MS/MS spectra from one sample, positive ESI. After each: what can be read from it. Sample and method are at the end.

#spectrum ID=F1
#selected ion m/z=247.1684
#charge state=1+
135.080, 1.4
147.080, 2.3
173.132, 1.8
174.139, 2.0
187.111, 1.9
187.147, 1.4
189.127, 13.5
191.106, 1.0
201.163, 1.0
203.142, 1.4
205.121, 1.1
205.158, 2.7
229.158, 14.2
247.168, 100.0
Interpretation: Composition C16H23O2+; not identified further. (p = 1.00). Elutes at 5.8 min.
Assigned peaks: 135.080: C9H11O+ (C7H12O lost); 147.080: C10H11O+ (C6H12O lost); 173.132: C13H17+ (C3H6O2 lost); 174.139: C13H18+•; 187.111: C13H15O+ (C3H8O lost); 187.147: C14H19+ (C2H4O2 lost); 189.127: C13H17O+ (C3H6O lost); 191.106: C12H15O2+ (C4H8 lost); 201.163: C15H21+ (CH2O2 lost); 203.142: C14H19O+ (C2H4O lost); 205.121: C13H17O2+ (C3H6 lost); 205.158: C14H21O+ (C2H2O lost); 229.158: C16H21O+ (H2O lost); 247.168: precursor

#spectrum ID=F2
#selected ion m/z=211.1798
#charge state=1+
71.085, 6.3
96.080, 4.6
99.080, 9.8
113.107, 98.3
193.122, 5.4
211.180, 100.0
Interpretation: Composition C12H23N2O+; not identified further. (p = 0.93). Elutes at 6.1 min.
Assigned peaks: 71.085: C5H11+ (C7H12N2O lost); 96.080: C6H10N+ (C6H13NO lost); 99.080: C6H11O+ (C6H12N2 lost); 113.107: C6H13N2+ (C6H10O lost); 211.180: precursor

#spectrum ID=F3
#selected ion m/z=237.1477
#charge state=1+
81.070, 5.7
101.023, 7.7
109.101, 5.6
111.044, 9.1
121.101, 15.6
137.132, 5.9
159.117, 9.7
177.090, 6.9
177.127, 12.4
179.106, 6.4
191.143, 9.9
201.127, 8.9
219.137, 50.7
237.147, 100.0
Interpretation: Composition C14H21O3+; not identified further. (p = 1.00). Elutes at 6.1 min.
Assigned peaks: 81.070: C6H9+ (C8H12O3 lost); 101.023: C4H5O3+ (C10H16 lost); 109.101: C8H13+ (C6H8O3 lost); 111.044: C6H7O2+ (C8H14O lost); 121.101: C9H13+ (C5H8O3 lost); 137.132: C10H17+ (C4H4O3 lost); 159.117: C12H15+ (C2H6O3 lost); 177.090: C11H13O2+ (C3H8O lost); 177.127: C12H17O+ (C2H4O2 lost); 179.106: C11H15O2+ (C3H6O lost); 191.143: C13H19O+ (CH2O2 lost); 201.127: C14H17O+ (2 H2O lost); 219.137: C14H19O2+ (H2O lost); 237.147: precursor

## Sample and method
Source given for the study: environmental samples
Acquired on: LTQ Orbitrap Elite
Material: sea spray aerosol on filter
Study: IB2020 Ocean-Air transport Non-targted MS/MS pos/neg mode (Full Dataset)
Keywords: Non-targted MS/MS, DOM, Aerosols, Anthropogenic pollution
